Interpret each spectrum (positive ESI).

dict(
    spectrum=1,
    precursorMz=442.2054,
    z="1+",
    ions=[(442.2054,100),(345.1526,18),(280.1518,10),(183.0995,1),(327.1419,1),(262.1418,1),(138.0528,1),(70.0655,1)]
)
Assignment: Ion C19H33NNaO9+, likely [M+Na]+ of C19H33NO9; structure open. Likely class: Fatty Acyls. Retention 513 s.
Peaks:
  138.0528 C5H9NNaO2+
  183.0995 C8H16NaO3+
  262.1418 C13H21NNaO3+
  280.1518 C13H23NNaO4+
  327.1419 C14H24NaO7+
  345.1526 C14H26NaO8+ (loss of C5H7NO)
  442.2054 C19H33NNaO9+ precursor

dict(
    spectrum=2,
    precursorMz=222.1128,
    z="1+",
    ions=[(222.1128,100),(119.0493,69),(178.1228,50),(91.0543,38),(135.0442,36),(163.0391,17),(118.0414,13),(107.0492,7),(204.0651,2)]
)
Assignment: The ion is C12H16NO3+. Retention 518 s.
Peaks:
  91.0543 C7H7+
  107.0492 C7H7O+
  118.0414 C8H6O+•
  119.0493 C8H7O+
  135.0442 C8H7O2+ (loss of C4H9NO)
  163.0391 C9H7O3+ (loss of C3H9N)
  178.1228 C11H16NO+ (loss of CO2)
  222.1128 C12H16NO3+ precursor

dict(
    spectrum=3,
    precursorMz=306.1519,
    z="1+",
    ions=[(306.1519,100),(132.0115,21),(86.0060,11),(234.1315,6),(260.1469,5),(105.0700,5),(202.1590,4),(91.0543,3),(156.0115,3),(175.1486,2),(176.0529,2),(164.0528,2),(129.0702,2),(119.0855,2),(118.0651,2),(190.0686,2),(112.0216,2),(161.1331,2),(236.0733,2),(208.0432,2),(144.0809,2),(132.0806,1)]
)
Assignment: The ion is C17H24NO2S+. Another ion of the same compound would help confirm this. Retention 538 s.
Peaks:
  86.0060 C3H4NS+
  91.0543 C7H7+
  105.0700 C8H9+
  112.0216 C5H6NS+
  118.0651 C8H8N+
  119.0855 C9H11+
  129.0702 C10H9+
  132.0115 C4H6NO2S+
  132.0806 C9H10N+
  144.0809 C10H10N+
  156.0115 C6H6NO2S+
  161.1331 C12H17+
  164.0528 C9H10NS+
  175.1486 C13H19+
  176.0529 C10H10NS+
  190.0686 C11H12NS+
  202.1590 C14H20N+
  208.0432 C10H10NO2S+ (loss of C7H14)
  234.1315 C14H20NS+ (loss of C3H4O2)
  236.0733 C12H14NO2S+ (loss of C5H10)
  260.1469 C16H22NS+ (loss of CH2O2)
  306.1519 C17H24NO2S+ precursor

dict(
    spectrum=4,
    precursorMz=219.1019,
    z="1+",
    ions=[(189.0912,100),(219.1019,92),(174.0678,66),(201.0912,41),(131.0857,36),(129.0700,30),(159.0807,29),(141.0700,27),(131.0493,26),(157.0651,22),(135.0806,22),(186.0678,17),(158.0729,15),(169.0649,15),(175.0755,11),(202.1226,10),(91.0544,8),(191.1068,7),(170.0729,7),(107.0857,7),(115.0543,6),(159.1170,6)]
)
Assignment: The ion is C13H15O3+. Retention 518 s.
Peaks:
  91.0544 C7H7+
  107.0857 C8H11+
  115.0543 C9H7+
  129.0700 C10H9+ (loss of C3H6O3)
  131.0493 C9H7O+ (loss of C4H8O2)
  131.0857 C10H11+ (loss of C3H4O3)
  135.0806 C9H11O+ (loss of C4H4O2)
  141.0700 C11H9+ (loss of C2H6O3)
  157.0651 C11H9O+ (loss of C2H6O2)
  158.0729 C11H10O+•
  159.0807 C11H11O+ (loss of C2H4O2)
  169.0649 C12H9O+ (loss of CH6O2)
  174.0678 C11H10O2+•
  175.0755 C11H11O2+ (loss of C2H4O)
  186.0678 C12H10O2+•
  189.0912 C12H13O2+ (loss of CH2O)
  191.1068 C12H15O2+ (loss of CO)
  201.0912 C13H13O2+ (loss of H2O)
  219.1019 C13H15O3+ precursor

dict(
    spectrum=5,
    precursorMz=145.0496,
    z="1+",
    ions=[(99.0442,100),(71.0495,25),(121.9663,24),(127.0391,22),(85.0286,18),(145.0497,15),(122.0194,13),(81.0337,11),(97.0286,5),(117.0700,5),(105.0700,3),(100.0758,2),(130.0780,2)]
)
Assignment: The ion is C6H9O4+. Retention 512 s.
Peaks:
  71.0495 C4H7O+ (loss of C2H2O3)
  81.0337 C5H5O+ (loss of CH2O2 + H2O)
  85.0286 C4H5O2+ (loss of C2H4O2)
  97.0286 C5H5O2+ (loss of CH4O2)
  99.0442 C5H7O2+ (loss of CH2O2)
  127.0391 C6H7O3+ (loss of H2O)
  145.0497 C6H9O4+ precursor

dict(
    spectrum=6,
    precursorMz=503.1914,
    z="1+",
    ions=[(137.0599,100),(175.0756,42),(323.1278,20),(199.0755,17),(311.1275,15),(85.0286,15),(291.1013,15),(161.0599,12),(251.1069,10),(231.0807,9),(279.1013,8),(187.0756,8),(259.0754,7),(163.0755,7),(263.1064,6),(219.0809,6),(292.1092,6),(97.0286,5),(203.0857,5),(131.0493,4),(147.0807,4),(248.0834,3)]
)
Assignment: The ion is C26H31O10+. Retention 523 s.
Peaks:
  85.0286 C4H5O2+
  97.0286 C5H5O2+
  131.0493 C9H7O+
  137.0599 C8H9O2+
  161.0599 C10H9O2+
  163.0755 C10H11O2+
  175.0756 C11H11O2+
  187.0756 C12H11O2+
  199.0755 C13H11O2+
  203.0857 C16H11+
  219.0809 C16H11O+
  231.0807 C17H11O+
  251.1069 C17H15O2+
  259.0754 C18H11O2+
  263.1064 C18H15O2+
  279.1013 C18H15O3+
  291.1013 C19H15O3+
  311.1275 C19H19O4+
  323.1278 C20H19O4+

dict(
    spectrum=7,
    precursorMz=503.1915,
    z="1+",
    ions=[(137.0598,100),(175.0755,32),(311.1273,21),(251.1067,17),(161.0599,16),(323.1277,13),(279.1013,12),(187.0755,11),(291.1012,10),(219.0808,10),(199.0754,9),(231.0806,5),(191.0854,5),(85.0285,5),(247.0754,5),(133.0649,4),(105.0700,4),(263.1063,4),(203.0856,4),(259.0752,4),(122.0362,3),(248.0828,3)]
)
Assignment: [M+H-H2O]+ of Dehydrodiconiferyl alcohol 4-O-beta-D-glucopyranoside (C26H32O11); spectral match. COc1cc(C2Oc3c(OC)cc(C=CCO)cc3C2CO)ccc1OC1OC(CO)C(O)C(O)C1O A positional isomer or stereoisomer could give the same spectrum. Retention 509 s.
Peaks:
  85.0285 C4H5O2+
  105.0700 C8H9+
  133.0649 C9H9O+
  137.0598 C8H9O2+
  161.0599 C10H9O2+
  175.0755 C11H11O2+
  187.0755 C12H11O2+
  191.0854 C15H11+
  199.0754 C13H11O2+
  203.0856 C16H11+
  219.0808 C16H11O+
  231.0806 C17H11O+
  247.0754 C17H11O2+
  251.1067 C17H15O2+
  259.0752 C18H11O2+
  263.1063 C18H15O2+
  279.1013 C18H15O3+
  291.1012 C19H15O3+
  311.1273 C19H19O4+
  323.1277 C20H19O4+

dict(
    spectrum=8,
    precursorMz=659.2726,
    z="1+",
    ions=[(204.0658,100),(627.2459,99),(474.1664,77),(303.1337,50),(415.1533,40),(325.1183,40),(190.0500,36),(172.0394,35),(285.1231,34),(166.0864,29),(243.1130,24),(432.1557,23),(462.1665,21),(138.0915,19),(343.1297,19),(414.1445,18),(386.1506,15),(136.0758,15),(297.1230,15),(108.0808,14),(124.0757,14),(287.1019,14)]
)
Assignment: Level 3: related to the [M+H]+ ion of Ep-PxB-6, C=CC1=C(C)C(=Cc2[nH]c(C3c4[nH]c(Cc5[nH]c(C=O)c(C)c5CCO)c(C)c4C(=O)C3C(=O)OC)c(CCC(=O)O)c2C)NC1=O, with +O (+15.9949 Da). 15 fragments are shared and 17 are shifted. So [M+H]+ of C35H38N4O9. Likely change: an extra oxygen (hydroxylated or oxidized form). The formula is firmer than the structure. Retention 538 s.
Peaks:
  136.0758 C8H10NO+
  138.0915 C8H12NO+
  166.0864 C9H12NO2+
  172.0394 C10H6NO2+
  190.0500 C10H8NO3+
  204.0658 C11H10NO3+
  243.1130 C14H15N2O2+
  285.1231 C16H17N2O3+
  287.1019 C15H15N2O4+
  297.1230 C17H17N2O3+
  303.1337 C16H19N2O4+
  325.1183 C18H17N2O4+
  343.1297 C18H19N2O5+
  386.1506 C23H20N3O3+
  414.1445 C24H20N3O4+
  415.1533 C26H23O5+
  432.1557 C24H22N3O5+
  462.1665 C25H24N3O6+
  474.1664 C26H24N3O6+
  627.2459 C34H35N4O8+ (loss of CH4O)

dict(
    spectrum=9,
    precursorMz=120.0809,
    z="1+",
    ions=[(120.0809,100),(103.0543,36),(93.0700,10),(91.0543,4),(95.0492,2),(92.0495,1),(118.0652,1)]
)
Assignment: The ion is C8H10N+. Retention 528 s.
Peaks:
  91.0543 C7H7+ (loss of CH3N)
  93.0700 C7H9+ (loss of HCN)
  103.0543 C8H7+ (loss of NH3)
  120.0809 C8H10N+ precursor

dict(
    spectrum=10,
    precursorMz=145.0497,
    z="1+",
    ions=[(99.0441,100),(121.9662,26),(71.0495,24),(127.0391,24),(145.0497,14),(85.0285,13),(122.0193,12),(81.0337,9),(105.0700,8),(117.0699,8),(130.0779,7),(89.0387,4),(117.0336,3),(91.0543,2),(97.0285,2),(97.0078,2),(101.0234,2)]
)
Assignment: The ion is C6H9O4+. Retention 529 s.
Peaks:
  71.0495 C4H7O+ (loss of C2H2O3)
  81.0337 C5H5O+ (loss of CH2O2 + H2O)
  85.0285 C4H5O2+ (loss of C2H4O2)
  99.0441 C5H7O2+ (loss of CH2O2)
  127.0391 C6H7O3+ (loss of H2O)
  145.0497 C6H9O4+ precursor

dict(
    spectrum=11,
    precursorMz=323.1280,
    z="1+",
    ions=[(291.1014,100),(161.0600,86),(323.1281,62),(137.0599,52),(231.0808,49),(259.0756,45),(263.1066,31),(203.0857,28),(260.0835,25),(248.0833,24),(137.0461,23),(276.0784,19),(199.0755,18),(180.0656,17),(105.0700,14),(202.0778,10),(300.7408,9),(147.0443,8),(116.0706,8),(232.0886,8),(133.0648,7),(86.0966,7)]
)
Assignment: The ion is C20H19O4+. Retention 525 s.
Peaks:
  105.0700 C8H9+
  133.0648 C9H9O+
  137.0599 C8H9O2+
  147.0443 C9H7O2+
  161.0600 C10H9O2+
  199.0755 C13H11O2+
  203.0857 C16H11+
  231.0808 C17H11O+ (loss of C3H8O3)
  248.0833 C17H12O2+•
  259.0756 C18H11O2+ (loss of C2H8O2)
  260.0835 C18H12O2+•
  263.1066 C18H15O2+ (loss of C2H4O2)
  276.0784 C18H12O3+•
  291.1014 C19H15O3+ (loss of CH4O)
  323.1281 C20H19O4+ precursor

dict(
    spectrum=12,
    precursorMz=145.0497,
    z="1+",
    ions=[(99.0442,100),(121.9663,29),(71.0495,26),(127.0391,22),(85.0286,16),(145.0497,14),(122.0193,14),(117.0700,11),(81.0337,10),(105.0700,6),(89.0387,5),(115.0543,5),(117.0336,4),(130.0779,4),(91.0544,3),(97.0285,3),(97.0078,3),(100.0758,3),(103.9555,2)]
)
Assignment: The ion is C6H9O4+. Retention 520 s.
Peaks:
  71.0495 C4H7O+ (loss of C2H2O3)
  81.0337 C5H5O+ (loss of CH2O2 + H2O)
  85.0286 C4H5O2+ (loss of C2H4O2)
  99.0442 C5H7O2+ (loss of CH2O2)
  127.0391 C6H7O3+ (loss of H2O)
  145.0497 C6H9O4+ precursor

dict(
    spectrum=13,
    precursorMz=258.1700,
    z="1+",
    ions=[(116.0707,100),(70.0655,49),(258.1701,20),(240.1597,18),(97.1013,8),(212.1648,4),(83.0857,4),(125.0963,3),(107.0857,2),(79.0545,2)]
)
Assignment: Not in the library, but it fragments like 3-hydroxyundecanoyl proline (CCCCCCCCC(O)CC(=O)N1CCCC1C(=O)O) offset by -42.0470 = -C3H6. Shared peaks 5, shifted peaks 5. Likely C13H23NO4, observed as [M+H]+. Suggests C3H6 fewer (shorter chain). Retention 512 s.
Peaks:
  70.0655 C4H8N+
  79.0545 C6H7+
  83.0857 C6H11+
  97.1013 C7H13+
  107.0857 C8H11+
  116.0707 C5H10NO2+
  125.0963 C8H13O+
  212.1648 C12H22NO2+ (loss of CH2O2)
  240.1597 C13H22NO3+ (loss of H2O)
  258.1701 C13H24NO4+ precursor

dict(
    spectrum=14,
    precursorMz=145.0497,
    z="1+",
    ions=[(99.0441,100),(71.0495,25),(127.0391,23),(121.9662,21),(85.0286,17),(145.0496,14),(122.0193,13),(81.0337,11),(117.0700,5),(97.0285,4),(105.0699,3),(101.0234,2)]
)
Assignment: The ion is C6H9O4+. Retention 502 s.
Peaks:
  71.0495 C4H7O+ (loss of C2H2O3)
  81.0337 C5H5O+ (loss of CH2O2 + H2O)
  85.0286 C4H5O2+ (loss of C2H4O2)
  97.0285 C5H5O2+ (loss of CH4O2)
  99.0441 C5H7O2+ (loss of CH2O2)
  127.0391 C6H7O3+ (loss of H2O)
  145.0496 C6H9O4+ precursor

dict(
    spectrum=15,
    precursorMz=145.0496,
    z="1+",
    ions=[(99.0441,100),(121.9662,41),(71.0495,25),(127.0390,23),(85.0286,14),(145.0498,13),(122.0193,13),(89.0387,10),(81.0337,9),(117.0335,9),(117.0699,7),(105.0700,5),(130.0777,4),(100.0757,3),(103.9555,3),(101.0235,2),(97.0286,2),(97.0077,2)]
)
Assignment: The ion is C6H9O4+. Retention 538 s.
Peaks:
  71.0495 C4H7O+ (loss of C2H2O3)
  81.0337 C5H5O+ (loss of CH2O2 + H2O)
  85.0286 C4H5O2+ (loss of C2H4O2)
  99.0441 C5H7O2+ (loss of CH2O2)
  127.0390 C6H7O3+ (loss of H2O)
  145.0498 C6H9O4+ precursor

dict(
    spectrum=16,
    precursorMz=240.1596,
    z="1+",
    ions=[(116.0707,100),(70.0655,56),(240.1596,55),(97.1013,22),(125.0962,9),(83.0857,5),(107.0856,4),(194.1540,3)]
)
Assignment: Level 3: related to the [M+H-H2O]+ ion of 3-hydroxylauroyl proline, CCCCCCCCCC(O)CC(=O)N1CCCC1C(=O)O, with -C4H8 (-56.0626 Da). (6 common, 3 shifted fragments) That gives C13H22NO3+. The link is tentative. Retention 504 s.
Peaks:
  70.0655 C4H8N+
  83.0857 C6H11+
  97.1013 C7H13+
  107.0856 C8H11+
  116.0707 C5H10NO2+
  125.0962 C8H13O+
  194.1540 C12H20NO+ (loss of CH2O2)
  240.1596 C13H22NO3+ precursor

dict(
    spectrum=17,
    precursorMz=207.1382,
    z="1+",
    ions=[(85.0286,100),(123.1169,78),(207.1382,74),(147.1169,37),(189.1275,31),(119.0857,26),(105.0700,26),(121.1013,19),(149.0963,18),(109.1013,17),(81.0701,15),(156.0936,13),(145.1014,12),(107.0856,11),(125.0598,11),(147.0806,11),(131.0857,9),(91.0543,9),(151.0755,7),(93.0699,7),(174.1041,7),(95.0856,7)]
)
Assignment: The ion is C13H19O2+. Retention 530 s.
Peaks:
  81.0701 C6H9+
  85.0286 C4H5O2+
  91.0543 C7H7+
  93.0699 C7H9+
  95.0856 C7H11+
  105.0700 C8H9+
  107.0856 C8H11+
  109.1013 C8H13+ (loss of C5H6O2)
  119.0857 C9H11+ (loss of C4H8O2)
  121.1013 C9H13+ (loss of C4H6O2)
  123.1169 C9H15+ (loss of C4H4O2)
  125.0598 C7H9O2+ (loss of C6H10)
  131.0857 C10H11+ (loss of C3H8O2)
  145.1014 C11H13+ (loss of C2H6O2)
  147.0806 C10H11O+ (loss of C3H8O)
  147.1169 C11H15+ (loss of C2H4O2)
  149.0963 C10H13O+ (loss of C3H6O)
  151.0755 C9H11O2+ (loss of C4H8)
  156.0936 C12H12+•
  189.1275 C13H17O+ (loss of H2O)
  207.1382 C13H19O2+ precursor

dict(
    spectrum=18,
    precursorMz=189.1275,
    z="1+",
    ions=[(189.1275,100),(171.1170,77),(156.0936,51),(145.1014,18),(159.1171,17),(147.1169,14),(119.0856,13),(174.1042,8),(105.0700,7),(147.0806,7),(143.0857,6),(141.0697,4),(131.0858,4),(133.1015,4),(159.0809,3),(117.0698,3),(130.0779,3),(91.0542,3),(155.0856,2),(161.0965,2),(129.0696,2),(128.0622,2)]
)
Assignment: The ion is C13H17O+. Retention 531 s.
Peaks:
  105.0700 C8H9+ (loss of C5H8O)
  119.0856 C9H11+ (loss of C4H6O)
  131.0858 C10H11+ (loss of C3H6O)
  133.1015 C10H13+ (loss of C3H4O)
  141.0697 C11H9+ (loss of C2H8O)
  143.0857 C11H11+ (loss of C2H6O)
  145.1014 C11H13+ (loss of C2H4O)
  147.0806 C10H11O+ (loss of C3H6)
  147.1169 C11H15+ (loss of C2H2O)
  156.0936 C12H12+•
  159.0809 C11H11O+ (loss of C2H6)
  159.1171 C12H15+ (loss of CH2O)
  171.1170 C13H15+ (loss of H2O)
  189.1275 C13H17O+ precursor

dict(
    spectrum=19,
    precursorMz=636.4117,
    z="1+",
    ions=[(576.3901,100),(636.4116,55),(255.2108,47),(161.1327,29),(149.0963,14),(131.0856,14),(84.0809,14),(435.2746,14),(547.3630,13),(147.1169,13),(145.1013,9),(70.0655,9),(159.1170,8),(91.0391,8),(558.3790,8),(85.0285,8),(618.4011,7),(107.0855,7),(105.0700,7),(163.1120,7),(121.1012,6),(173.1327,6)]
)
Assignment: Ion C35H58NO9+, likely [M+H]+ of C35H57NO9; structure open. Retention 502 s.
Structure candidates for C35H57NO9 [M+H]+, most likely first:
  CC(=O)OC1CC(C)CNC12OC1CC3C4CCC5CC(OC6OC(CO)C(O)C(O)C6O)CCC5(C)C4CCC3(C)C1C2C (in silico) 0.18
  other 0.82
Peaks:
  70.0655 C4H8N+
  84.0809 C5H10N+
  85.0285 C4H5O2+
  91.0391 C3H7O3+
  105.0700 C8H9+
  107.0855 C8H11+
  121.1012 C9H13+
  131.0856 C10H11+
  145.1013 C11H13+
  147.1169 C11H15+
  149.0963 C10H13O+
  159.1170 C12H15+
  161.1327 C12H17+
  163.1120 C11H15O+
  173.1327 C13H17+
  255.2108 C19H27+
  435.2746 C25H39O6+
  547.3630 C32H51O7+ (loss of C3H7NO2)
  558.3790 C33H52NO6+ (loss of C2H6O3)
  576.3901 C33H54NO7+ (loss of C2H4O2)
  618.4011 C35H56NO8+ (loss of H2O)
  636.4116 C35H58NO9+ precursor

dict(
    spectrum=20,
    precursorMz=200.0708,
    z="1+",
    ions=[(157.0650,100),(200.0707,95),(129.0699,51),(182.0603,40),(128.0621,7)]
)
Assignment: The ion is C12H10NO2+. Retention 532 s.
Peaks:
  129.0699 C10H9+ (loss of C2HNO2)
  157.0650 C11H9O+ (loss of HNCO)
  182.0603 C12H8NO+ (loss of H2O)
  200.0707 C12H10NO2+ precursor

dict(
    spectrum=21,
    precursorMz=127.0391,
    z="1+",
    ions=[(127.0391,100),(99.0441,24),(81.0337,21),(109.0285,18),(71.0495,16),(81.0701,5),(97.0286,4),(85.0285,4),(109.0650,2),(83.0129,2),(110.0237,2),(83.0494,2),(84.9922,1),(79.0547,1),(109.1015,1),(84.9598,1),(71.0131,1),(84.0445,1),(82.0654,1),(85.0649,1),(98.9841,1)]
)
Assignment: The ion is C6H7O3+. Retention 507 s.
Peaks:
  71.0495 C4H7O+ (loss of C2O2)
  81.0337 C5H5O+ (loss of CH2O2)
  83.0129 C4H3O2+ (loss of C2H4O)
  83.0494 C5H7O+ (loss of CO2)
  84.9922 C3HO3+ (loss of C3H6)
  85.0285 C4H5O2+ (loss of C2H2O)
  97.0286 C5H5O2+ (loss of CH2O)
  99.0441 C5H7O2+ (loss of CO)
  109.0285 C6H5O2+ (loss of H2O)
  127.0391 C6H7O3+ precursor

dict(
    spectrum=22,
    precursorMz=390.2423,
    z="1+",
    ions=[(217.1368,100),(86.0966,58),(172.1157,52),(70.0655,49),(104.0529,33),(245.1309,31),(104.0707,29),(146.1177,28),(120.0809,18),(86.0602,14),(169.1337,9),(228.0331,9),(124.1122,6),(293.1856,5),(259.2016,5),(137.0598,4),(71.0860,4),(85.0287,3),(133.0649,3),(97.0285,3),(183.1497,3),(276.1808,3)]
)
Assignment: Ion C18H36N3O4S+, likely [M+H]+ of C18H35N3O4S; structure open. Retention 518 s.
Peaks:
  70.0655 C4H8N+
  71.0860 C5H11+
  86.0602 C4H8NO+
  86.0966 C5H12N+
  104.0529 C4H10NS+
  104.0707 C4H10NO2+
  120.0809 C8H10N+
  124.1122 C8H14N+
  137.0598 C8H9O2+
  146.1177 C7H16NO2+
  169.1337 C9H17N2O+
  172.1157 C9H18NS+
  217.1368 C10H21N2OS+
  245.1309 C11H21N2O2S+
  259.2016 C13H27N2O3+
  293.1856 C16H25N2O3+ (loss of C2H11NOS)

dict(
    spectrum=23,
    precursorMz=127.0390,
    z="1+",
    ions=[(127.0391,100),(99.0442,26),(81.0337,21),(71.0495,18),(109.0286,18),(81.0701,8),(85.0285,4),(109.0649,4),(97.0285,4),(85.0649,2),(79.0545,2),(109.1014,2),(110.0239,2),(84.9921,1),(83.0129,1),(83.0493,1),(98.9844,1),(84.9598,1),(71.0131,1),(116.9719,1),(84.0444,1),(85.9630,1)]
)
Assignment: The ion is C6H7O3+. May be an in-source fragment. Retention 517 s.
Peaks:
  71.0495 C4H7O+ (loss of C2O2)
  81.0337 C5H5O+ (loss of CH2O2)
  83.0129 C4H3O2+ (loss of C2H4O)
  83.0493 C5H7O+ (loss of CO2)
  84.9921 C3HO3+ (loss of C3H6)
  85.0285 C4H5O2+ (loss of C2H2O)
  97.0285 C5H5O2+ (loss of CH2O)
  99.0442 C5H7O2+ (loss of CO)
  109.0286 C6H5O2+ (loss of H2O)
  127.0391 C6H7O3+ precursor

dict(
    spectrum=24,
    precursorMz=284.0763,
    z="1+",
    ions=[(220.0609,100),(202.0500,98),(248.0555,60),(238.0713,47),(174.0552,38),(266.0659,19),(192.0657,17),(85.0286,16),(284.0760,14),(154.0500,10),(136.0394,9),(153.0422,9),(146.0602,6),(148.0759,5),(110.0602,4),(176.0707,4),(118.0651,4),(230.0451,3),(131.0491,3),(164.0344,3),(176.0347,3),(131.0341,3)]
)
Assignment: Ion C12H14NO7+, likely [M+H]+ of C12H13NO7; structure open. Likely class: Carboxylic acids and derivatives. Retention 524 s.
Structure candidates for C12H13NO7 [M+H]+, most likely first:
  O=C(O)CCC(Nc1cc(C(=O)O)ccc1O)C(=O)O 0.21
  O=C(O)CCC(Nc1c(O)cccc1C(=O)O)C(=O)O 0.04
  other 0.75
Peaks:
  85.0286 C4H5O2+
  110.0602 C6H8NO+
  136.0394 C7H6NO2+
  146.0602 C9H8NO+
  148.0759 C9H10NO+
  154.0500 C7H8NO3+
  174.0552 C10H8NO2+
  192.0657 C10H10NO3+ (loss of C2H4O4)
  202.0500 C11H8NO3+ (loss of CH6O4)
  220.0609 C11H10NO4+ (loss of CH2O2 + H2O)
  238.0713 C11H12NO5+ (loss of CH2O2)
  248.0555 C12H10NO5+ (loss of 2 H2O)
  266.0659 C12H12NO6+ (loss of H2O)
  284.0760 C12H14NO7+ precursor

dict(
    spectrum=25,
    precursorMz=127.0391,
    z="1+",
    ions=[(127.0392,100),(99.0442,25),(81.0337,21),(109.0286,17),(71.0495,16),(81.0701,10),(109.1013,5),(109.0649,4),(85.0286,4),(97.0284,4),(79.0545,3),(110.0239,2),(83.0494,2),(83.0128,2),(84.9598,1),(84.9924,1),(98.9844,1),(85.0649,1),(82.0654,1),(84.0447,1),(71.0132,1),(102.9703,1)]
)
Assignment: The ion is C6H7O3+. Retention 534 s.
Peaks:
  71.0495 C4H7O+ (loss of C2O2)
  81.0337 C5H5O+ (loss of CH2O2)
  83.0128 C4H3O2+ (loss of C2H4O)
  83.0494 C5H7O+ (loss of CO2)
  84.9924 C3HO3+ (loss of C3H6)
  85.0286 C4H5O2+ (loss of C2H2O)
  97.0284 C5H5O2+ (loss of CH2O)
  99.0442 C5H7O2+ (loss of CO)
  109.0286 C6H5O2+ (loss of H2O)
  127.0392 C6H7O3+ precursor

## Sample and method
Species: Solanum lycopersicum
Acquired on: Q Exactive
Preparation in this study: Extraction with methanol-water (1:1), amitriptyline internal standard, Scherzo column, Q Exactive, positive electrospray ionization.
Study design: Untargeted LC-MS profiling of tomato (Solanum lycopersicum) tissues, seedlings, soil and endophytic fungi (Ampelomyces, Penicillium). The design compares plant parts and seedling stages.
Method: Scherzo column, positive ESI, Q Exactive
Extract: methanol-water (1:1)
Material: Endocarp
Study: Tomato Endophyte Positive Mode
Tags: Tomato, Endophyte
